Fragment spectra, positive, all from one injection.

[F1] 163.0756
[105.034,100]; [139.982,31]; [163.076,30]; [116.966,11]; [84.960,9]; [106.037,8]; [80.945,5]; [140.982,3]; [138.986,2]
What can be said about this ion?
Ion formula C10H11O2+; adduct and structure open. May be an in-source fragment. Estimated probability 1.00. RT 13 s.
Fragment ions: 163.076 = C10H11O2+ (precursor); 105.034 = C7H5O+ (loss of C3H6O)

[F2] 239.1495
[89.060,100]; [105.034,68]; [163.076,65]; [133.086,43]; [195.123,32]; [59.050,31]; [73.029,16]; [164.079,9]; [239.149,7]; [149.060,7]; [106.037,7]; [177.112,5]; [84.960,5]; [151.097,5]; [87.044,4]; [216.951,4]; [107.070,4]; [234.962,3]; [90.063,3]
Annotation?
Ion formula C10H23O6+; adduct and structure open. May be an in-source fragment. Estimated probability 0.97. RT 13 s.
Fragment ions: 239.149 = C10H23O6+ (precursor); 195.123 = C8H19O5+ (loss of C2H4O); 177.112 = C8H17O4+ (loss of C2H6O2); 151.097 = C6H15O4+ (loss of C4H8O2); 133.086 = C6H13O3+ (loss of C4H10O3); 105.034 = C7H5O+ (loss of C3H18O5); 89.060 = C4H9O2+ (loss of C6H14O4); 87.044 = C4H7O2+ (loss of C6H16O4); 73.029 = C3H5O2+ (loss of C7H18O4); 59.050 = C3H7O+ (loss of C7H16O5)

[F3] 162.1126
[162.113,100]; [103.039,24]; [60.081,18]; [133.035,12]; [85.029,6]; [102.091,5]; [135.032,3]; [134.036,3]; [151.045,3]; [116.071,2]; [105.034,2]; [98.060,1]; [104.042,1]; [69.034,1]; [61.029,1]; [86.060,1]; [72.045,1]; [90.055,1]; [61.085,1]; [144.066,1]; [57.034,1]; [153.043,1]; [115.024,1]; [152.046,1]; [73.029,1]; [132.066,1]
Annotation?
Ion formula C7H16NO3+; adduct and structure open. Likely class: Organonitrogen compounds. Estimated probability 1.00. RT 16 s.
Fragment ions: 162.113 = C7H16NO3+ (precursor); 116.071 = C5H10NO2+ (loss of C2H6O); 103.039 = C4H7O3+ (loss of C3H9N); 102.091 = C5H12NO+ (loss of C2H4O2); 98.060 = C5H8NO+ (loss of C2H8O2); 85.029 = C4H5O2+ (loss of C3H11NO); 60.081 = C3H10N+ (loss of C4H6O3)

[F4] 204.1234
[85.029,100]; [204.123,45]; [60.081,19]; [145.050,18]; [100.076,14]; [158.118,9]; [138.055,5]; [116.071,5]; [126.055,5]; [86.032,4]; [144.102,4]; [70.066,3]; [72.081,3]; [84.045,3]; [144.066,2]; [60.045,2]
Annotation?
Ion formula C9H18NO4+; adduct and structure open. Estimated probability 1.00. RT 20 s.
Fragment ions: 204.123 = C9H18NO4+ (precursor); 158.118 = C8H16NO2+ (loss of CH2O2); 145.050 = C6H9O4+ (loss of C3H9N); 138.055 = C7H8NO2+ (loss of C2H10O2); 126.055 = C6H8NO2+ (loss of C3H10O2); 116.071 = C5H10NO2+ (loss of C4H8O2); 100.076 = C5H10NO+ (loss of C4H8O3); 85.029 = C4H5O2+ (loss of C5H13NO2); 60.081 = C3H10N+ (loss of C6H8O4)

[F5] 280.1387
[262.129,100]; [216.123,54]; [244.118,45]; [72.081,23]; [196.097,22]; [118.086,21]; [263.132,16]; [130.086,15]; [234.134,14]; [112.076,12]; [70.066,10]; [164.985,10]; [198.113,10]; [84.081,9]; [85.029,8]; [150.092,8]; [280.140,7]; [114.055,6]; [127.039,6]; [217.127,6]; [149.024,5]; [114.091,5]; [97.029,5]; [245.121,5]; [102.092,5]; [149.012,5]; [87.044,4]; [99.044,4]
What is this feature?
Ion formula C11H22NO7+; adduct and structure open. This ion alone may not settle the call. Estimated probability 0.96. RT 21 s.
Fragment ions: 280.140 = C11H22NO7+ (precursor); 262.129 = C11H20NO6+ (loss of H2O); 244.118 = C11H18NO5+ (loss of 2 H2O); 234.134 = C10H20NO5+ (loss of CH2O2); 216.123 = C10H18NO4+ (loss of CH2O2 + H2O); 198.113 = C10H16NO3+ (loss of CH6O4); 196.097 = C10H14NO3+ (loss of CH8O4); 150.092 = C9H12NO+ (loss of C2H10O6); 149.024 = C8H5O3+ (loss of C3H17NO4); 130.086 = C6H12NO2+ (loss of C5H10O5); 127.039 = C6H7O3+ (loss of C5H15NO4); 118.086 = C5H12NO2+ (loss of C6H10O5); 114.091 = C6H12NO+ (loss of C5H10O6); 114.055 = C5H8NO2+ (loss of C6H14O5); 112.076 = C6H10NO+ (loss of C5H12O6); 102.092 = C5H12NO+ (loss of C6H10O6); 99.044 = C5H7O2+ (loss of C6H15NO5); 97.029 = C5H5O2+ (loss of C6H17NO5); 87.044 = C4H7O2+ (loss of C7H15NO5); 85.029 = C4H5O2+ (loss of C7H17NO5); 84.081 = C5H10N+ (loss of C6H12O7); 72.081 = C4H10N+; 70.066 = C4H8N+

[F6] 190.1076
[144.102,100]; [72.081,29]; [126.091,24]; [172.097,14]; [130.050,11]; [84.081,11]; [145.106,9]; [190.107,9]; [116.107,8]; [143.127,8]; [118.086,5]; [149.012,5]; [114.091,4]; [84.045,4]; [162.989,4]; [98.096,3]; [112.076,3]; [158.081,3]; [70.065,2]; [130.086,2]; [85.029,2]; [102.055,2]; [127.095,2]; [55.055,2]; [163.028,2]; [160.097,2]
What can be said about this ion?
Ion formula C8H16NO4+; adduct and structure open. Estimated probability 1.00. RT 21 s.
Fragment ions: 190.107 = C8H16NO4+ (precursor); 172.097 = C8H14NO3+ (loss of H2O); 144.102 = C7H14NO2+ (loss of CH2O2); 130.050 = C5H8NO3+ (loss of C3H8O); 126.091 = C7H12NO+ (loss of CH2O2 + H2O); 118.086 = C5H12NO2+ (loss of C3H4O2); 116.107 = C6H14NO+ (loss of C2H2O3); 114.091 = C6H12NO+ (loss of C2H4O3); 84.081 = C5H10N+ (loss of C3H6O4); 84.045 = C4H6NO+ (loss of C4H10O3); 72.081 = C4H10N+ (loss of C4H6O4)

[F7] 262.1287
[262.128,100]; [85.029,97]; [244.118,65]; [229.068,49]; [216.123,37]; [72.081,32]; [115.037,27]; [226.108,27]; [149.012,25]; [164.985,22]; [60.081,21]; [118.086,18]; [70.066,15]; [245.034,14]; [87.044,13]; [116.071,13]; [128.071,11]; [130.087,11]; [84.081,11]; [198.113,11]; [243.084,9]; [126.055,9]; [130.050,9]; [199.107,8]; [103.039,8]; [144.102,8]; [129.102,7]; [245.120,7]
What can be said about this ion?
acylcarnitine; CAR 4:1;O2; C11H19NO6; [M+H]+. Co-elutes with F5, which gives this ion as a fragment: possibly formed in the source. RT 22 s.
Fragment ions: 262.128 = C11H20NO6+ (precursor); 244.118 = C11H18NO5+ (loss of H2O); 226.108 = C11H16NO4+ (loss of 2 H2O); 216.123 = C10H18NO4+ (loss of CH2O2); 198.113 = C10H16NO3+ (loss of CH2O2 + H2O); 144.102 = C7H14NO2+ (loss of C4H6O4); 130.087 = C6H12NO2+ (loss of C5H8O4); 130.050 = C5H8NO3+ (loss of C6H12O3); 128.071 = C6H10NO2+ (loss of C5H10O4); 126.055 = C6H8NO2+ (loss of C5H12O4); 118.086 = C5H12NO2+ (loss of C6H8O4); 116.071 = C5H10NO2+ (loss of C6H10O4); 103.039 = C4H7O3+ (loss of C7H13NO3); 87.044 = C4H7O2+ (loss of C7H13NO4); 85.029 = C4H5O2+ (loss of C7H15NO4); 84.081 = C5H10N+ (loss of C6H10O6); 72.081 = C4H10N+ (loss of C7H10O6); 70.066 = C4H8N+ (loss of C7H12O6); 60.081 = C3H10N+

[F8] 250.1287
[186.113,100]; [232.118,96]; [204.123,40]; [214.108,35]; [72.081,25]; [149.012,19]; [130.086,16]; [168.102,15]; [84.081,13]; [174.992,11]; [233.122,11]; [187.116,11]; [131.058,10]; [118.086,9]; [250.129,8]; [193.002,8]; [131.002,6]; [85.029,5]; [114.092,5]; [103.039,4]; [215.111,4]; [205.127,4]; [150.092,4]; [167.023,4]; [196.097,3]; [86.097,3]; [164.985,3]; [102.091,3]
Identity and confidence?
Likely formula C10H19NO6 ([M+H]+, ion C10H20NO6+). Estimated probability 0.98. RT 22 s.
Structure candidates for C10H19NO6 [M+H]+, most likely first: CC(C)C(NCC1(O)OCC(O)C1O)C(=O)O (in silico): 0.14; CC(C)C(NCC(=O)C(O)C(O)CO)C(=O)O: 0.13; O=C(O)CCCCNCC1(O)OCC(O)C1O: 0.04; other: 0.69
Fragment ions: 250.129 = C10H20NO6+ (precursor); 232.118 = C10H18NO5+ (loss of H2O); 214.108 = C10H16NO4+ (loss of 2 H2O); 204.123 = C9H18NO4+ (loss of CH2O2); 186.113 = C9H16NO3+ (loss of CH2O2 + H2O); 168.102 = C9H14NO2+ (loss of CH6O4); 130.086 = C6H12NO2+ (loss of C4H8O4); 118.086 = C5H12NO2+ (loss of C5H8O4); 114.092 = C6H12NO+ (loss of C4H8O5); 103.039 = C4H7O3+ (loss of C6H13NO3); 85.029 = C4H5O2+ (loss of C6H15NO4); 84.081 = C5H10N+ (loss of C5H10O6); 72.081 = C4H10N+ (loss of C6H10O6)

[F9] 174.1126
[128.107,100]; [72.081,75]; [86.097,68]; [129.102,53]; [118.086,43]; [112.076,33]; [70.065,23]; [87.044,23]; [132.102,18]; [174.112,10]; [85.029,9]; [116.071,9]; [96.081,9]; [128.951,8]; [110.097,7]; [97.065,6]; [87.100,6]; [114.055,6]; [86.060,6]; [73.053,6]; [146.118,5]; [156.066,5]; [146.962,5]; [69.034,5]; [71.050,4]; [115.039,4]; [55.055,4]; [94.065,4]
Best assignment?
Likely formula C8H15NO3 ([M+H]+, ion C8H16NO3+). Likely class: Carboxylic acids and derivatives. Estimated probability 0.94. RT 23 s.
Fragment ions: 174.112 = C8H16NO3+ (precursor); 146.118 = C7H16NO2+ (loss of CO); 132.102 = C6H14NO2+ (loss of C2H2O); 128.107 = C7H14NO+ (loss of CH2O2); 118.086 = C5H12NO2+ (loss of C3H4O); 116.071 = C5H10NO2+ (loss of C3H6O); 115.039 = C5H7O3+ (loss of C3H9N); 114.055 = C5H8NO2+ (loss of C3H8O); 112.076 = C6H10NO+ (loss of C2H6O2); 110.097 = C7H12N+ (loss of CH2O2 + H2O); 97.065 = C6H9O+ (loss of C2H7NO2); 96.081 = C6H10N+ (loss of C2H6O3); 87.044 = C4H7O2+ (loss of C4H9NO); 86.097 = C5H12N+ (loss of C3H4O3); 86.060 = C4H8NO+ (loss of C4H8O2); 85.029 = C4H5O2+ (loss of C4H11NO); 72.081 = C4H10N+ (loss of C4H6O3); 71.050 = C4H7O+ (loss of C4H9NO2); 70.065 = C4H8N+ (loss of C4H8O3); 69.034 = C4H5O+ (loss of C4H11NO2)

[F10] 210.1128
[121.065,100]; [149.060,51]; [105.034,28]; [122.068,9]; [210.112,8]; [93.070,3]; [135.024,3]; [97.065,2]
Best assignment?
Ion formula C11H16NO3+; adduct and structure open. Estimated probability 1.00. RT 24 s.
Fragment ions: 210.112 = C11H16NO3+ (precursor); 149.060 = C9H9O2+ (loss of C2H7NO); 121.065 = C8H9O+ (loss of C3H7NO2); 105.034 = C7H5O+ (loss of C4H11NO2)

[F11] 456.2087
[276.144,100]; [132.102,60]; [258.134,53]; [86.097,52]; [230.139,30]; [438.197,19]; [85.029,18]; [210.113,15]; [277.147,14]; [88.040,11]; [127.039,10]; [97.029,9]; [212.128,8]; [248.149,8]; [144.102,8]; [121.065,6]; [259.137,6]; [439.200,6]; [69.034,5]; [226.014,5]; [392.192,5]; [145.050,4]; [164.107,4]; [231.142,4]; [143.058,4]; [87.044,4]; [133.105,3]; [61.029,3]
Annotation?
Likely formula C18H33NO12 ([M+H]+, ion C18H34NO12+). Estimated probability 0.97. RT 24 s.
Structure candidates for C18H33NO12 [M+H]+, most likely first: CC(C)CC(NCC1(O)OCC(O)C(OC2OC(CO)C(O)C(O)C2O)C1O)C(=O)O: 0.23; CC(C)CC(NCC1(O)OC(CO)C(OC2OC(CO)C(O)C(O)C2O)C1O)C(=O)O: 0.13; other: 0.64
Fragment ions: 438.197 = C18H32NO11+ (loss of H2O); 392.192 = C17H30NO9+ (loss of CH2O2 + H2O); 276.144 = C12H22NO6+ (loss of C6H12O6); 258.134 = C12H20NO5+ (loss of C6H14O7); 248.149 = C11H22NO5+; 230.139 = C11H20NO4+; 212.128 = C11H18NO3+; 210.113 = C11H16NO3+; 164.107 = C10H14NO+; 145.050 = C6H9O4+; 144.102 = C7H14NO2+; 132.102 = C6H14NO2+; 127.039 = C6H7O3+; 121.065 = C8H9O+; 97.029 = C5H5O2+; 88.040 = C3H6NO2+; 86.097 = C5H12N+; 85.029 = C4H5O2+; 69.034 = C4H5O+

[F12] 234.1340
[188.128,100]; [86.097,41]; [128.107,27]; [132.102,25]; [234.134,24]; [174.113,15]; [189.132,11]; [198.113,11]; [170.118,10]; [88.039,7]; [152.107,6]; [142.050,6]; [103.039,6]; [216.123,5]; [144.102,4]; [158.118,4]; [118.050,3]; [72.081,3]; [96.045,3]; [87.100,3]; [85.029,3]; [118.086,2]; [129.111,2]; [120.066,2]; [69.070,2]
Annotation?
Likely formula C10H19NO5 ([M+H]+, ion C10H20NO5+). Estimated probability 0.96. RT 25 s.
Structure candidates for C10H19NO5 [M+H]+, most likely first: CC(C)CC(NCC(O)CC(=O)O)C(=O)O (in silico): 0.16; CC(C)CC(NCCC(O)C(=O)O)C(=O)O: 0.11; other: 0.73
Fragment ions: 234.134 = C10H20NO5+ (precursor); 216.123 = C10H18NO4+ (loss of H2O); 198.113 = C10H16NO3+ (loss of 2 H2O); 188.128 = C9H18NO3+ (loss of CH2O2); 174.113 = C8H16NO3+ (loss of C2H4O2); 170.118 = C9H16NO2+ (loss of CH2O2 + H2O); 152.107 = C9H14NO+ (loss of CH6O4); 144.102 = C7H14NO2+ (loss of C3H6O3); 132.102 = C6H14NO2+ (loss of C4H6O3); 128.107 = C7H14NO+ (loss of C3H6O4); 103.039 = C4H7O3+ (loss of C6H13NO2); 88.039 = C3H6NO2+ (loss of C7H14O3); 86.097 = C5H12N+ (loss of C5H8O5)

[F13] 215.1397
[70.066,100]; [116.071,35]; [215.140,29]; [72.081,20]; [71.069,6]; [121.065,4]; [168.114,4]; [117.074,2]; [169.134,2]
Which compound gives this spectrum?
Likely formula C10H18N2O3 ([M+H]+, ion C10H19N2O3+). Likely class: Carboxylic acids and derivatives. Estimated probability 0.98. RT 26 s.
Fragment ions: 215.140 = C10H19N2O3+ (precursor); 121.065 = C8H9O+ (loss of C2H10N2O2); 116.071 = C5H10NO2+ (loss of C5H9NO); 72.081 = C4H10N+ (loss of C6H9NO3); 70.066 = C4H8N+ (loss of C6H11NO3)

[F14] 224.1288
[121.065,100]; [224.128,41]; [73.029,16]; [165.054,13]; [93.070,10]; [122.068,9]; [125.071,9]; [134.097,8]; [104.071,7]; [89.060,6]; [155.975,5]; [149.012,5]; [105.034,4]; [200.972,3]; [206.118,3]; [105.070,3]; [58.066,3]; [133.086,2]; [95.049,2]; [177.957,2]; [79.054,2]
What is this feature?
Ion formula C12H18NO3+; adduct and structure open. Estimated probability 0.99. RT 27 s.
Fragment ions: 224.128 = C12H18NO3+ (precursor); 134.097 = C9H12N+ (loss of C3H6O3); 121.065 = C8H9O+ (loss of C4H9NO2); 105.034 = C7H5O+ (loss of C5H13NO2); 104.071 = C4H10NO2+ (loss of C8H8O); 93.070 = C7H9+ (loss of C5H9NO3); 73.029 = C3H5O2+ (loss of C9H13NO)

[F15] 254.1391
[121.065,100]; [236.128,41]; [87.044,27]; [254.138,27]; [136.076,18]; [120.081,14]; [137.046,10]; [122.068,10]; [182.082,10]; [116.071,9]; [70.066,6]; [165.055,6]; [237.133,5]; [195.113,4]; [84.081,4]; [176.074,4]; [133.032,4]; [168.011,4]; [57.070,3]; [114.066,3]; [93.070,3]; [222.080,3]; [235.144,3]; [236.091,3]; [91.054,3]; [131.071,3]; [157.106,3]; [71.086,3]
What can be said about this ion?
Likely formula C13H19NO4 ([M+H]+, ion C13H20NO4+). Estimated probability 0.92. RT 29 s.
Fragment ions: 254.138 = C13H20NO4+ (precursor); 236.128 = C13H18NO3+ (loss of H2O); 182.082 = C9H12NO3+ (loss of C4H8O); 165.055 = C9H9O3+ (loss of C4H11NO); 136.076 = C8H10NO+ (loss of C5H10O3); 121.065 = C8H9O+ (loss of C5H11NO3); 120.081 = C8H10N+ (loss of C5H10O4); 116.071 = C5H10NO2+ (loss of C8H10O2); 87.044 = C4H7O2+ (loss of C9H13NO2); 70.066 = C4H8N+ (loss of C9H12O4)

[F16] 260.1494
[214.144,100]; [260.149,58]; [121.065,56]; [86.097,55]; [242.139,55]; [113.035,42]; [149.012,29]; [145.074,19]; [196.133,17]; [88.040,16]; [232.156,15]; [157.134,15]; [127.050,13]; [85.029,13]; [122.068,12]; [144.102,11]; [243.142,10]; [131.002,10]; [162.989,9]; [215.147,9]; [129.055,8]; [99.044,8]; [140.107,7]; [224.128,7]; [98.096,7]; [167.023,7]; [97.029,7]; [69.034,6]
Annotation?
Ion formula C12H22NO5+; adduct and structure open. Estimated probability 1.00. RT 30 s.
Fragment ions: 260.149 = C12H22NO5+ (precursor); 242.139 = C12H20NO4+ (loss of H2O); 232.156 = C11H22NO4+ (loss of CO); 224.128 = C12H18NO3+ (loss of 2 H2O); 214.144 = C11H20NO3+ (loss of CH2O2); 196.133 = C11H18NO2+ (loss of CH2O2 + H2O); 144.102 = C7H14NO2+ (loss of C5H8O3); 140.107 = C8H14NO+ (loss of C4H8O4); 129.055 = C6H9O3+ (loss of C6H13NO2); 121.065 = C8H9O+ (loss of C4H13NO4); 99.044 = C5H7O2+ (loss of C7H15NO3); 98.096 = C6H12N+ (loss of C6H10O5); 97.029 = C5H5O2+ (loss of C7H17NO3); 88.040 = C3H6NO2+ (loss of C9H16O3); 86.097 = C5H12N+ (loss of C7H10O5); 85.029 = C4H5O2+ (loss of C8H17NO3); 69.034 = C4H5O+ (loss of C8H17NO4)

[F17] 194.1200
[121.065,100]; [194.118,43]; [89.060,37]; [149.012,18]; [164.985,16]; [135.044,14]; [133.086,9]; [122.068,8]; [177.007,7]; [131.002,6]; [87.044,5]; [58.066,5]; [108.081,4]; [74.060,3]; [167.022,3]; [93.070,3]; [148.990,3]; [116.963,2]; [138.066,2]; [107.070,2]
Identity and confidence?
Ion formula C11H16NO2+; adduct and structure open. Estimated probability 0.92. RT 31 s.
Fragment ions: 194.118 = C11H16NO2+ (precursor); 135.044 = C8H7O2+ (loss of C3H9N); 121.065 = C8H9O+ (loss of C3H7NO); 87.044 = C4H7O2+ (loss of C7H9N); 58.066 = C3H8N+ (loss of C8H8O2)

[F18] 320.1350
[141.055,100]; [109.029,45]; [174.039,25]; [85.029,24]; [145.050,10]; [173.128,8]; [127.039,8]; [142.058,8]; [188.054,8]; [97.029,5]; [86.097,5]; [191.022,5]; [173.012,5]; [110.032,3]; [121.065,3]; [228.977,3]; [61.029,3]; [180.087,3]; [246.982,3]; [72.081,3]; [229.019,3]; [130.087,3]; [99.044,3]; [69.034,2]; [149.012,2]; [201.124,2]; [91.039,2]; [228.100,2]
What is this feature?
Likely formula C13H18O8 ([M+NH4]+, ion C13H22NO8+). Likely class: Organooxygen compounds. Estimated probability 0.96. RT 31 s.
Structure candidates for C13H18O8 [M+NH4]+, most likely first: Methoxybenzenediol + O-Hex, COc1cc(O)ccc1OC1OC(CO)C(O)C(O)C1O: 0.26; COc1cc(O)cc(OC2OC(CO)C(O)C(O)C2O)c1: 0.13; Tachioside, COc1cc(OC2OC(CO)C(O)C(O)C2O)ccc1O: 0.12; COc1ccc(O)c(OC2OC(CO)C(O)C(O)C2O)c1: 0.07; COc1c(O)cccc1OC1OC(CO)C(O)C(O)C1O: 0.06; other: 0.36
Fragment ions: 145.050 = C6H9O4+ (loss of C7H13NO4); 141.055 = C7H9O3+ (loss of C6H13NO5); 127.039 = C6H7O3+ (loss of C7H15NO5); 109.029 = C6H5O2+; 97.029 = C5H5O2+; 85.029 = C4H5O2+

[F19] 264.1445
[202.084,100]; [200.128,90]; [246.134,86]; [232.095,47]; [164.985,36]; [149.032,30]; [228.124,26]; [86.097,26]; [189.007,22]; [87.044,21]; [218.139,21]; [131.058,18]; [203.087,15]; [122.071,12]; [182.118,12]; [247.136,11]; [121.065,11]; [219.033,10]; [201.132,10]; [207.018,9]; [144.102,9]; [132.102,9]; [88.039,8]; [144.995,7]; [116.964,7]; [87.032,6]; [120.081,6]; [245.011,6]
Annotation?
Ion formula probably C11H22NO6+. Estimated probability 0.87. RT 32 s.
Fragment ions: 246.134 = C11H20NO5+ (loss of H2O); 228.124 = C11H18NO4+ (loss of 2 H2O); 218.139 = C10H20NO4+ (loss of CH2O2); 200.128 = C10H18NO3+ (loss of CH2O2 + H2O); 182.118 = C10H16NO2+ (loss of CH6O4); 144.102 = C7H14NO2+ (loss of C4H8O4); 132.102 = C6H14NO2+ (loss of C5H8O4); 121.065 = C8H9O+ (loss of C3H13NO5); 120.081 = C8H10N+ (loss of C3H12O6); 88.039 = C3H6NO2+ (loss of C8H16O4); 87.044 = C4H7O2+ (loss of C7H15NO4); 86.097 = C5H12N+ (loss of C6H10O6)

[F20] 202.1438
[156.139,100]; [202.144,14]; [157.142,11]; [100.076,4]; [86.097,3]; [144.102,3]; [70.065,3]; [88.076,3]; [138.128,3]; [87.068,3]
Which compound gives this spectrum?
Likely formula C10H19NO3 ([M+H]+, ion C10H20NO3+). Likely class: Carboxylic acids and derivatives. Estimated probability 0.99. RT 33 s.
Structure candidates for C10H19NO3 [M+H]+, most likely first: CC(=O)C(C)NC(CC(C)C)C(=O)O (in silico): 0.08; CCC(C)C(NC(C)C(C)=O)C(=O)O (in silico): 0.07; other: 0.85
Fragment ions: 202.144 = C10H20NO3+ (precursor); 156.139 = C9H18NO+ (loss of CH2O2); 100.076 = C5H10NO+ (loss of C5H10O2)

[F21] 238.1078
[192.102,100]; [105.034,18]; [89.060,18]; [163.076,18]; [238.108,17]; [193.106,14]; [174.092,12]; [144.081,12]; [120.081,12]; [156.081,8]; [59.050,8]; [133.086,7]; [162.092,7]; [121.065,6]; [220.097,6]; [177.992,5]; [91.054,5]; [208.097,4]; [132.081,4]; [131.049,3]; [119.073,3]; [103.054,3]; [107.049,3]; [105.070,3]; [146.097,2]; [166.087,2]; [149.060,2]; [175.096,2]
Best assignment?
Likely formula C12H15NO4 ([M+H]+, ion C12H16NO4+). Estimated probability 0.94. RT 34 s.
Fragment ions: 238.108 = C12H16NO4+ (precursor); 220.097 = C12H14NO3+ (loss of H2O); 208.097 = C11H14NO3+ (loss of CH2O); 192.102 = C11H14NO2+ (loss of CH2O2); 174.092 = C11H12NO+ (loss of CH2O2 + H2O); 163.076 = C10H11O2+ (loss of C2H5NO2); 162.092 = C10H12NO+ (loss of C2H4O3); 156.081 = C11H10N+ (loss of CH6O4); 144.081 = C10H10N+ (loss of C2H6O4); 133.086 = C6H13O3+ (loss of C6H3NO); 132.081 = C9H10N+ (loss of C3H6O4); 121.065 = C8H9O+ (loss of C4H7NO3); 120.081 = C8H10N+ (loss of C4H6O4); 105.034 = C7H5O+ (loss of C5H11NO3); 91.054 = C7H7+ (loss of C5H9NO4); 89.060 = C4H9O2+ (loss of C8H7NO2); 59.050 = C3H7O+ (loss of C9H9NO3)

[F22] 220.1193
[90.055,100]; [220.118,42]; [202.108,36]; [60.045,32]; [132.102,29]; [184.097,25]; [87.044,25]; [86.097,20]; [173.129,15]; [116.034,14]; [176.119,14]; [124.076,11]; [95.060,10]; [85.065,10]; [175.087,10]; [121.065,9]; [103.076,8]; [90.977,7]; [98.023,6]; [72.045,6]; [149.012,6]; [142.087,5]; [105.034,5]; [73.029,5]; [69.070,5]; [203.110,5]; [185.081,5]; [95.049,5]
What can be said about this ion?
C9H17NO5, [M+H]+: pantothenic acid or an isomer (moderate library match). O=C(NCCC(=O)O)C(O)C(C)(C)CO. RT 39 s.
Fragment ions: 220.118 = C9H18NO5+ (precursor); 202.108 = C9H16NO4+ (loss of H2O); 184.097 = C9H14NO3+ (loss of 2 H2O); 142.087 = C7H12NO2+ (loss of C2H6O3); 124.076 = C7H10NO+ (loss of C2H8O4); 116.034 = C4H6NO3+ (loss of C5H12O2); 103.076 = C5H11O2+ (loss of C4H7NO3); 98.023 = C4H4NO2+ (loss of C5H14O3); 95.049 = C6H7O+ (loss of C3H11NO4); 90.055 = C3H8NO2+ (loss of C6H10O3); 86.097 = C5H12N+ (loss of C4H6O5); 85.065 = C5H9O+ (loss of C4H9NO4); 73.029 = C3H5O2+ (loss of C6H13NO3); 72.045 = C3H6NO+ (loss of C6H12O4); 69.070 = C5H9+ (loss of C4H9NO5)

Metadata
Species: Homo sapiens
Mass spectrometer: Q Exactive
Study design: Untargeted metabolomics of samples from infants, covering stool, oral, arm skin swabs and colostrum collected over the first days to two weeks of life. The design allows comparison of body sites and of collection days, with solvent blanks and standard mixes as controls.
Run details: material: feces; extract: ethanol-water (9:1); time: day 6; method: C18 reverse phase, positive ESI, Q Exactive
